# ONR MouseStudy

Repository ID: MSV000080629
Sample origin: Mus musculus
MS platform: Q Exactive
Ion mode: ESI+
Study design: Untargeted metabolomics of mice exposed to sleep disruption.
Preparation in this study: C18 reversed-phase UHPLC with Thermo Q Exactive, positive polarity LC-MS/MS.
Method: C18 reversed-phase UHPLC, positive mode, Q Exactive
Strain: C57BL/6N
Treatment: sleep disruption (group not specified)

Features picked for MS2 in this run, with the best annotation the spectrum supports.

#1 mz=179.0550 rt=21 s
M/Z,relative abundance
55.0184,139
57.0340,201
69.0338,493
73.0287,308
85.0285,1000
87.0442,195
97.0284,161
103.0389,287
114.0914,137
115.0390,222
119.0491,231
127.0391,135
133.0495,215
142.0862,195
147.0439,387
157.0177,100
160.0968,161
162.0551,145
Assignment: Composition C6H11O6+; not identified further.
Peak formulas, by exact mass: 133.0495 C5H9O4+ | 115.0390 C5H7O3+ | 103.0389 C4H7O3+ | 97.0284 C5H5O2+ | 87.0442 C4H7O2+ | 85.0285 C4H5O2+ | 73.0287 C3H5O2+ | 69.0338 C4H5O+ | 57.0340 C3H5O+ | 55.0184 C3H3O+

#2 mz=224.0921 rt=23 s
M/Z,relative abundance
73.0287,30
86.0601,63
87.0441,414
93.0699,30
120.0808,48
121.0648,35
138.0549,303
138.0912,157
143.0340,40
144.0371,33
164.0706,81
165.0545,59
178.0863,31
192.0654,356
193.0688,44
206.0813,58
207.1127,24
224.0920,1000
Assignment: Composition C11H14NO4+; not identified further.
Peak formulas, by exact mass: 224.0920 C11H14NO4+ precursor | 206.0813 C11H12NO3+ | 192.0654 C10H10NO3+ | 178.0863 C10H12NO2+ | 165.0545 C9H9O3+ | 164.0706 C9H10NO2+ | 143.0340 C6H7O4+ | 138.0912 C8H12NO+ | 138.0549 C7H8NO2+ | 121.0648 C8H9O+ | 120.0808 C8H10N+ | 93.0699 C7H9+ | 87.0441 C4H7O2+ | 86.0601 C4H8NO+ | 73.0287 C3H5O2+

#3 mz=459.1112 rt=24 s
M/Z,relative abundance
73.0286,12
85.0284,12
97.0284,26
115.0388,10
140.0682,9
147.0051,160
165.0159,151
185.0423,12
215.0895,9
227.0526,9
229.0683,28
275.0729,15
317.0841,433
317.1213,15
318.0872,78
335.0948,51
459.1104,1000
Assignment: C17H24NaO13+; most likely C17H24O13 as [M+Na]+. No structure assigned.
Peak formulas, by exact mass: 459.1104 C17H24NaO13+ precursor | 335.0948 C11H20NaO10+ | 317.0841 C11H18NaO9+ | 229.0683 C8H14NaO6+ | 165.0159 C6H6NaO4+ | 147.0051 C6H4NaO3+ | 97.0284 C5H5O2+

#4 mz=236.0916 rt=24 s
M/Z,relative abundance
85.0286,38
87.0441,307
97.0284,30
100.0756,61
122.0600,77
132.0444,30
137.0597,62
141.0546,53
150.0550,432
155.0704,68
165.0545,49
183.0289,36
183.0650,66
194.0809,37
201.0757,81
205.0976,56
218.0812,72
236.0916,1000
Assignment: Composition C12H14NO4+; not identified further.
Peak formulas, by exact mass: 236.0916 C12H14NO4+ precursor | 218.0812 C12H12NO3+ | 194.0809 C10H12NO3+ | 183.0650 C9H11O4+ | 165.0545 C9H9O3+ | 155.0704 C8H11O3+ | 150.0550 C8H8NO2+ | 141.0546 C7H9O3+ | 137.0597 C8H9O2+ | 132.0444 C8H6NO+ | 122.0600 C7H8NO+ | 100.0756 C5H10NO+ | 97.0284 C5H5O2+ | 87.0441 C4H7O2+ | 85.0286 C4H5O2+

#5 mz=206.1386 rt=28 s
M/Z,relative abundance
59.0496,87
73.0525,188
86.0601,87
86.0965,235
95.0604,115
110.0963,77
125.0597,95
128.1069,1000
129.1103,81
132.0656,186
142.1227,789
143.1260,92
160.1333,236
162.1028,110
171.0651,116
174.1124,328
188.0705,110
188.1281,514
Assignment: C9H20NO4+; most likely C9H19NO4 as [M+H]+. No structure assigned.
Peak formulas, by exact mass: 188.1281 C9H18NO3+ | 174.1124 C8H16NO3+ | 160.1333 C8H18NO2+ | 142.1227 C8H16NO+ | 132.0656 C5H10NO3+ | 128.1069 C7H14NO+ | 125.0597 C7H9O2+ | 110.0963 C7H12N+ | 86.0965 C5H12N+ | 86.0601 C4H8NO+ | 59.0496 C3H7O+
Chance of each structure for C9H19NO4 [M+H]+: CC(C)CC(NC(C)C(O)O)C(=O)O 0.24 | other 0.76

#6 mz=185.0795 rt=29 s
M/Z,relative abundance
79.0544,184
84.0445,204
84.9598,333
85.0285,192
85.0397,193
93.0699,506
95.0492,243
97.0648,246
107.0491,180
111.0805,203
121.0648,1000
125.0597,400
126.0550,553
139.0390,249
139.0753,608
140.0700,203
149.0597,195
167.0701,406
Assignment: Composition C9H13O4+; not identified further.
Peak formulas, by exact mass: 167.0701 C9H11O3+ | 149.0597 C9H9O2+ | 139.0753 C8H11O2+ | 139.0390 C7H7O3+ | 125.0597 C7H9O2+ | 121.0648 C8H9O+ | 111.0805 C7H11O+ | 107.0491 C7H7O+ | 97.0648 C6H9O+ | 95.0492 C6H7O+ | 93.0699 C7H9+ | 85.0285 C4H5O2+ | 79.0544 C6H7+

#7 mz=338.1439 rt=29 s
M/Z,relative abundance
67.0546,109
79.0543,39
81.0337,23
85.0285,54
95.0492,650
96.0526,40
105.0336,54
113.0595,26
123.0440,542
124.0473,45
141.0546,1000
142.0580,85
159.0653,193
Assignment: C13H24NO9+; most likely C13H20O9 as [M+NH4]+. No structure assigned.
Peak formulas, by exact mass: 159.0653 C7H11O4+ | 141.0546 C7H9O3+ | 123.0440 C7H7O2+ | 105.0336 C7H5O+ | 95.0492 C6H7O+ | 85.0285 C4H5O2+ | 67.0546 C5H7+

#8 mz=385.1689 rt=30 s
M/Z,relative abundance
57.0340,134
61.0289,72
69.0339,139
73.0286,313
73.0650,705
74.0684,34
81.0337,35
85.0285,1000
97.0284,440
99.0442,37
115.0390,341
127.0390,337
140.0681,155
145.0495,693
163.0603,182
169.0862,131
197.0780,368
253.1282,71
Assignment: C15H29O11+; most likely C15H28O11 as [M+H]+. No structure assigned.
Peak formulas, by exact mass: 253.1282 C10H21O7+ | 169.0862 C9H13O3+ | 163.0603 C6H11O5+ | 145.0495 C6H9O4+ | 127.0390 C6H7O3+ | 115.0390 C5H7O3+ | 97.0284 C5H5O2+ | 85.0285 C4H5O2+ | 73.0650 C4H9O+ | 73.0286 C3H5O2+ | 69.0339 C4H5O+ | 61.0289 C2H5O2+ | 57.0340 C3H5O+

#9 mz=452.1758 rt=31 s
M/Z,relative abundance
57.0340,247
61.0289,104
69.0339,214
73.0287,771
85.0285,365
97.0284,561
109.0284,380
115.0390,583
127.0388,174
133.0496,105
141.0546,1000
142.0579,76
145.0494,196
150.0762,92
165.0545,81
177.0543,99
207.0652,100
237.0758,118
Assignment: C18H30NO12+; most likely C18H26O12 as [M+NH4]+. No structure assigned. Class: Organooxygen compounds.
Peak formulas, by exact mass: 237.0758 C12H13O5+ | 207.0652 C11H11O4+ | 177.0543 C10H9O3+ | 165.0545 C9H9O3+ | 150.0762 C5H12NO4+ | 145.0494 C6H9O4+ | 141.0546 C7H9O3+ | 133.0496 C5H9O4+ | 127.0388 C6H7O3+ | 115.0390 C5H7O3+ | 109.0284 C6H5O2+ | 97.0284 C5H5O2+ | 85.0285 C4H5O2+ | 73.0287 C3H5O2+ | 69.0339 C4H5O+ | 61.0289 C2H5O2+ | 57.0340 C3H5O+
Chance of each structure for C18H26O12 [M+NH4]+: COc1cc(OC2OC(COC3OCC(O)C(O)C3O)C(O)C(O)C2O)ccc1O 0.30 | Capparoside a, COc1cc(O)ccc1OC1OC(COC2OCC(O)C(O)C2O)C(O)C(O)C1O 0.11 | other 0.59

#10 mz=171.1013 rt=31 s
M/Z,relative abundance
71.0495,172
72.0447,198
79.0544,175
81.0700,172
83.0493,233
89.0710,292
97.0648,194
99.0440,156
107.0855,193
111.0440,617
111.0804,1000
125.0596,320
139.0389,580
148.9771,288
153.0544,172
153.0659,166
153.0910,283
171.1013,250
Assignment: C9H15O3+; most likely C9H14O3 as [M+H]+. No structure assigned.
Peak formulas, by exact mass: 171.1013 C9H15O3+ precursor | 153.0910 C9H13O2+ | 125.0596 C7H9O2+ | 111.0804 C7H11O+ | 111.0440 C6H7O2+ | 107.0855 C8H11+ | 99.0440 C5H7O2+ | 97.0648 C6H9O+ | 83.0493 C5H7O+ | 81.0700 C6H9+ | 79.0544 C6H7+ | 71.0495 C4H7O+

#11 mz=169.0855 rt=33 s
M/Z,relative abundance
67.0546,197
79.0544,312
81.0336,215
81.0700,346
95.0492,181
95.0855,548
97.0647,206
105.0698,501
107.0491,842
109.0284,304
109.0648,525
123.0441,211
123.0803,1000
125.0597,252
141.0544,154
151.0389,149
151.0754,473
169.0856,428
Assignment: Composition C9H13O3+; not identified further.
Peak formulas, by exact mass: 169.0856 C9H13O3+ precursor | 151.0754 C9H11O2+ | 141.0544 C7H9O3+ | 125.0597 C7H9O2+ | 123.0803 C8H11O+ | 123.0441 C7H7O2+ | 109.0648 C7H9O+ | 109.0284 C6H5O2+ | 107.0491 C7H7O+ | 105.0698 C8H9+ | 97.0647 C6H9O+ | 95.0855 C7H11+ | 95.0492 C6H7O+ | 81.0700 C6H9+ | 81.0336 C5H5O+ | 79.0544 C6H7+ | 67.0546 C5H7+

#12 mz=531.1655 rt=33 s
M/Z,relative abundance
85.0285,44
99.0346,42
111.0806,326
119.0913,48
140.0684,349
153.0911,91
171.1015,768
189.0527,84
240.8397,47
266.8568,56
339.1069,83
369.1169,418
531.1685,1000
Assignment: C21H32NaO14+; most likely C21H32O14 as [M+Na]+. No structure assigned.
Peak formulas, by exact mass: 531.1685 C21H32NaO14+ precursor | 369.1169 C15H22NaO9+ | 189.0527 C9H10NaO3+ | 171.1015 C9H15O3+ | 153.0911 C9H13O2+ | 111.0806 C7H11O+ | 85.0285 C4H5O2+

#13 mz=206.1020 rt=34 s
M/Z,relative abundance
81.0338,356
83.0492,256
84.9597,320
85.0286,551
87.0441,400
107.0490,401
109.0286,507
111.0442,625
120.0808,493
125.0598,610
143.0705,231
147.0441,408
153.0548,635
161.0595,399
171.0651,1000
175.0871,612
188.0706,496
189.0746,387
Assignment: Composition C8H16NO5+; not identified further.
Peak formulas, by exact mass: 171.0651 C8H11O4+ | 153.0548 C8H9O3+ | 143.0705 C7H11O3+ | 125.0598 C7H9O2+ | 111.0442 C6H7O2+ | 109.0286 C6H5O2+ | 107.0490 C7H7O+ | 87.0441 C4H7O2+ | 85.0286 C4H5O2+ | 83.0492 C5H7O+ | 81.0338 C5H5O+

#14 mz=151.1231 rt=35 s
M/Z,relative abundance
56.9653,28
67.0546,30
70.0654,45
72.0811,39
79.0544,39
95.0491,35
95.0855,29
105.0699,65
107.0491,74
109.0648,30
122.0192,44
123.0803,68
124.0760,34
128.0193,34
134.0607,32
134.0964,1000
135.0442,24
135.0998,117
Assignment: Composition C9H15N2+; not identified further.
Peak formulas, by exact mass: 134.0964 C9H12N+ | 105.0699 C8H9+ | 70.0654 C4H8N+

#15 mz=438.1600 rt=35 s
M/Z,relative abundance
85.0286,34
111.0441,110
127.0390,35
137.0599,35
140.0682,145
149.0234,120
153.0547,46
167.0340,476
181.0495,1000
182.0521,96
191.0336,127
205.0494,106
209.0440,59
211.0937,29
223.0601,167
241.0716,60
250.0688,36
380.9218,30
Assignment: C17H28NO12+; most likely C17H24O12 as [M+NH4]+. No structure assigned. Class: Prenol lipids.
Peak formulas, by exact mass: 241.0716 C11H13O6+ | 223.0601 C11H11O5+ | 209.0440 C10H9O5+ | 205.0494 C11H9O4+ | 191.0336 C10H7O4+ | 181.0495 C9H9O4+ | 167.0340 C8H7O4+ | 153.0547 C8H9O3+ | 149.0234 C8H5O3+ | 111.0441 C6H7O2+
Chance of each structure for C17H24O12 [M+NH4]+: COC(=O)C1=COC(OC2OC(CO)C(O)C(O)C2O)C(=CCO)C1CC(=O)O 0.15 | COC(=O)C1=COC(OC2OC(CO)C(O)C(O)C2O)C(C2CO2)C1CC(=O)O 0.11 | COC(=O)C1=COC(OC2OC(CO)C(O)C(O)C2O)C(=CCO)C1C(=O)OC 0.05 | other 0.69

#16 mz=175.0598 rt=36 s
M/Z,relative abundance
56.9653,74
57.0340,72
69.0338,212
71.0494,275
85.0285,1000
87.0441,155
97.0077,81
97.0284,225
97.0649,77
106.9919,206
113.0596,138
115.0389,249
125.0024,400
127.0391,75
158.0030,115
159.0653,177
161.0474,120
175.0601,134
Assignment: Composition C7H11O5+; not identified further.
Peak formulas, by exact mass: 175.0601 C7H11O5+ precursor | 127.0391 C6H7O3+ | 115.0389 C5H7O3+ | 113.0596 C6H9O2+ | 97.0649 C6H9O+ | 97.0284 C5H5O2+ | 87.0441 C4H7O2+ | 85.0285 C4H5O2+ | 71.0494 C4H7O+ | 69.0338 C4H5O+ | 57.0340 C3H5O+

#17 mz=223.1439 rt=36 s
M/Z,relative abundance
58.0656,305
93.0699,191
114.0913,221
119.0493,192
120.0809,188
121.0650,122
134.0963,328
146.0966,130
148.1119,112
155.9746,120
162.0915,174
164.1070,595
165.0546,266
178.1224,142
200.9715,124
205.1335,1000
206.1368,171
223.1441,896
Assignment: Composition C12H19N2O2+; not identified further.
Peak formulas, by exact mass: 223.1441 C12H19N2O2+ precursor | 205.1335 C12H17N2O+ | 178.1224 C11H16NO+ | 164.1070 C10H14NO+ | 162.0915 C10H12NO+ | 148.1119 C10H14N+ | 146.0966 C10H12N+ | 134.0963 C9H12N+ | 121.0650 C8H9O+ | 120.0809 C8H10N+ | 119.0493 C8H7O+ | 114.0913 C6H12NO+ | 93.0699 C7H9+ | 58.0656 C3H8N+

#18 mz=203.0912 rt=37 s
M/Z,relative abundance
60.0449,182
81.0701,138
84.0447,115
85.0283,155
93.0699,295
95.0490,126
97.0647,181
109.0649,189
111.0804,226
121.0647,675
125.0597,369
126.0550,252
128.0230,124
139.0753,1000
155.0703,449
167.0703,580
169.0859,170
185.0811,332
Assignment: Precursor ion composition C9H15O5+; no structure assigned.
Peak formulas, by exact mass: 185.0811 C9H13O4+ | 167.0703 C9H11O3+ | 155.0703 C8H11O3+ | 139.0753 C8H11O2+ | 125.0597 C7H9O2+ | 121.0647 C8H9O+ | 111.0804 C7H11O+ | 109.0649 C7H9O+ | 97.0647 C6H9O+ | 95.0490 C6H7O+ | 93.0699 C7H9+ | 85.0283 C4H5O2+ | 81.0701 C6H9+

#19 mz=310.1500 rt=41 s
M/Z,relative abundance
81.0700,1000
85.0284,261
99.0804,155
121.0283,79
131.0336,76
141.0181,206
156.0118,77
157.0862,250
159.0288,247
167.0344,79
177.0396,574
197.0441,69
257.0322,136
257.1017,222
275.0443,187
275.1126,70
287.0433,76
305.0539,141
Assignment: C12H24NO8+; most likely C12H20O8 as [M+NH4]+. No structure assigned.
Peak formulas, by exact mass: 275.1126 C12H19O7+ | 257.1017 C12H17O6+ | 197.0441 C9H9O5+ | 177.0396 C6H9O6+ | 167.0344 C8H7O4+ | 159.0288 C6H7O5+ | 157.0862 C8H13O3+ | 141.0181 C6H5O4+ | 131.0336 C5H7O4+ | 121.0283 C7H5O2+ | 99.0804 C6H11O+ | 85.0284 C4H5O2+ | 81.0700 C6H9+

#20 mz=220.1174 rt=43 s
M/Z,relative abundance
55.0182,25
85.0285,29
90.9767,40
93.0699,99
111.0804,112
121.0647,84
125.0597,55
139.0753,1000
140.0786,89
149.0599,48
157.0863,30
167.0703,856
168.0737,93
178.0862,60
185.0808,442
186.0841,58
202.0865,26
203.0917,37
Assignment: C9H18NO5+; most likely C9H14O5 as [M+NH4]+. No structure assigned.
Peak formulas, by exact mass: 185.0808 C9H13O4+ | 167.0703 C9H11O3+ | 149.0599 C9H9O2+ | 139.0753 C8H11O2+ | 125.0597 C7H9O2+ | 121.0647 C8H9O+ | 111.0804 C7H11O+ | 93.0699 C7H9+
Chance of each structure for C9H14O5 [M+NH4]+: 4-oxononanedioic acid, O=C(O)CCCCC(=O)CCC(=O)O 0.06 | 5-oxononanedioic acid, O=C(O)CCCC(=O)CCCC(=O)O 0.05 | other 0.89

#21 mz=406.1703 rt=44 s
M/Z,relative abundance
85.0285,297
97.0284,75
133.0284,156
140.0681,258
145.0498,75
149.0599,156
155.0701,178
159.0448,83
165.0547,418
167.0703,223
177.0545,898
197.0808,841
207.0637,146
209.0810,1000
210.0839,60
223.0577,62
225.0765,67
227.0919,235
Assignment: C17H28NO10+; most likely C17H24O10 as [M+NH4]+. No structure assigned.
Peak formulas, by exact mass: 227.0919 C11H15O5+ | 225.0765 C11H13O5+ | 209.0810 C11H13O4+ | 197.0808 C10H13O4+ | 177.0545 C10H9O3+ | 167.0703 C9H11O3+ | 165.0547 C9H9O3+ | 159.0448 C10H7O2+ | 155.0701 C8H11O3+ | 149.0599 C9H9O2+ | 145.0498 C6H9O4+ | 133.0284 C8H5O2+ | 97.0284 C5H5O2+ | 85.0285 C4H5O2+
Chance of each structure for C17H24O10 [M+NH4]+: COc1cc(C2OC3C(OC2CO)OC(CO)C(O)C3O)cc(OC)c1O 0.06 | COc1ccc(C2OC3C(OC2CO)OC(CO)C(O)C3O)c(OC)c1O 0.06 | other 0.88

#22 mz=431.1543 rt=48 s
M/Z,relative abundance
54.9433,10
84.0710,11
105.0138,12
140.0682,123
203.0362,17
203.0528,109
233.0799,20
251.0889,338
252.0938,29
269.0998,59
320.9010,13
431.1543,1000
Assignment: C17H28NaO11+; most likely C17H28O11 as [M+Na]+. No structure assigned. Class: Prenol lipids.
Peak formulas, by exact mass: 431.1543 C17H28NaO11+ precursor | 269.0998 C11H18NaO6+ | 251.0889 C11H16NaO5+ | 233.0799 C13H13O4+ | 203.0528 C6H12NaO6+

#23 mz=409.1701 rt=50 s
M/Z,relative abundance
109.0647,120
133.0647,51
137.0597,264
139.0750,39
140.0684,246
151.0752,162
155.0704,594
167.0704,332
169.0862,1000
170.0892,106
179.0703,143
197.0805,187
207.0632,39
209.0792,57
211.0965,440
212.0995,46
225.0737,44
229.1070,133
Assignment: C17H29O11+; most likely C17H28O11 as [M+H]+. No structure assigned.
Peak formulas, by exact mass: 229.1070 C11H17O5+ | 211.0965 C11H15O4+ | 197.0805 C10H13O4+ | 179.0703 C10H11O3+ | 169.0862 C9H13O3+ | 167.0704 C9H11O3+ | 155.0704 C8H11O3+ | 151.0752 C9H11O2+ | 137.0597 C8H9O2+ | 133.0647 C9H9O+ | 109.0647 C7H9O+

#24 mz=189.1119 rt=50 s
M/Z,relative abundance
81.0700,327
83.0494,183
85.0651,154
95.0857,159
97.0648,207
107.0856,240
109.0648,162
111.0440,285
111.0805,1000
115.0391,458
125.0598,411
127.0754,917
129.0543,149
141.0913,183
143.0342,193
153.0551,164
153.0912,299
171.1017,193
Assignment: Composition C9H17O4+; not identified further.
Peak formulas, by exact mass: 171.1017 C9H15O3+ | 153.0912 C9H13O2+ | 141.0913 C8H13O2+ | 129.0543 C6H9O3+ | 127.0754 C7H11O2+ | 125.0598 C7H9O2+ | 115.0391 C5H7O3+ | 111.0805 C7H11O+ | 111.0440 C6H7O2+ | 109.0648 C7H9O+ | 107.0856 C8H11+ | 97.0648 C6H9O+ | 95.0857 C7H11+ | 85.0651 C5H9O+ | 83.0494 C5H7O+ | 81.0700 C6H9+

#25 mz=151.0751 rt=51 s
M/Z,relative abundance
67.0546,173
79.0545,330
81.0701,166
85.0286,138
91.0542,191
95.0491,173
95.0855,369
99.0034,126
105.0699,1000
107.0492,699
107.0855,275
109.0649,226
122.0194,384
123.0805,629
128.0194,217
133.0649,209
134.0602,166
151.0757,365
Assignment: Composition C9H11O2+; not identified further.
Peak formulas, by exact mass: 151.0757 C9H11O2+ precursor | 133.0649 C9H9O+ | 123.0805 C8H11O+ | 109.0649 C7H9O+ | 107.0855 C8H11+ | 107.0492 C7H7O+ | 105.0699 C8H9+ | 95.0855 C7H11+ | 95.0491 C6H7O+ | 91.0542 C7H7+ | 85.0286 C4H5O2+ | 81.0701 C6H9+ | 79.0545 C6H7+ | 67.0546 C5H7+

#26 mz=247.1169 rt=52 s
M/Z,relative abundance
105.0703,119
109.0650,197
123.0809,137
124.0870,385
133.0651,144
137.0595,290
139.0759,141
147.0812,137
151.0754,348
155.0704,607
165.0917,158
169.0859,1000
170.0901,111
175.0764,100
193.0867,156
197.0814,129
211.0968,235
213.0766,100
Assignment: C11H19O6+; most likely C11H18O6 as [M+H]+. No structure assigned.
Peak formulas, by exact mass: 213.0766 C10H13O5+ | 211.0968 C11H15O4+ | 197.0814 C10H13O4+ | 193.0867 C11H13O3+ | 175.0764 C11H11O2+ | 169.0859 C9H13O3+ | 165.0917 C10H13O2+ | 155.0704 C8H11O3+ | 151.0754 C9H11O2+ | 147.0812 C10H11O+ | 139.0759 C8H11O2+ | 137.0595 C8H9O2+ | 133.0651 C9H9O+ | 123.0809 C8H11O+ | 109.0650 C7H9O+ | 105.0703 C8H9+

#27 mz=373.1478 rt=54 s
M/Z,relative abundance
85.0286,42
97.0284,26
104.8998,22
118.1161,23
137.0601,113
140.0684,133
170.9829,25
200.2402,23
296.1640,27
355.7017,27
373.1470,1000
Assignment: No annotation.

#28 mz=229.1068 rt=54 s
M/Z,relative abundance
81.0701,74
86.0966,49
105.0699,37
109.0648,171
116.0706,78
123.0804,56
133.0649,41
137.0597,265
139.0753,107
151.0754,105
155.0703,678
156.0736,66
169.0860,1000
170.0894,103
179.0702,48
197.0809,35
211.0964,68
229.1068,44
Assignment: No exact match. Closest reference: 1-(2-hydroxy-4,6-dimethoxyphenyl)-2-methoxyethan-1-one, COCC(=O)c1c(O)cc(OC)cc1OC ([M+H]+ 227.0914), shifted by +2.0157 (+H2). (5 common, 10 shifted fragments) Ion C11H17O5+, neutral C11H16O5. The formula is firmer than the structure.
Peak formulas, by exact mass: 229.1068 C11H17O5+ precursor | 211.0964 C11H15O4+ | 197.0809 C10H13O4+ | 169.0860 C9H13O3+ | 155.0703 C8H11O3+ | 151.0754 C9H11O2+ | 139.0753 C8H11O2+ | 137.0597 C8H9O2+ | 123.0804 C8H11O+ | 109.0648 C7H9O+ | 81.0701 C6H9+

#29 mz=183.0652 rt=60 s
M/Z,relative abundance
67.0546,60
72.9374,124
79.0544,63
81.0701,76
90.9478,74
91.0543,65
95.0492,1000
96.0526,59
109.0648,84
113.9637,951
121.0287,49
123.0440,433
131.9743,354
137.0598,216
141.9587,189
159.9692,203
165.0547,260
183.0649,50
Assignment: Composition C9H11O4+; not identified further.
Peak formulas, by exact mass: 183.0649 C9H11O4+ precursor | 165.0547 C9H9O3+ | 137.0598 C8H9O2+ | 123.0440 C7H7O2+ | 121.0287 C7H5O2+ | 109.0648 C7H9O+ | 95.0492 C6H7O+ | 91.0543 C7H7+ | 81.0701 C6H9+ | 79.0544 C6H7+ | 67.0546 C5H7+
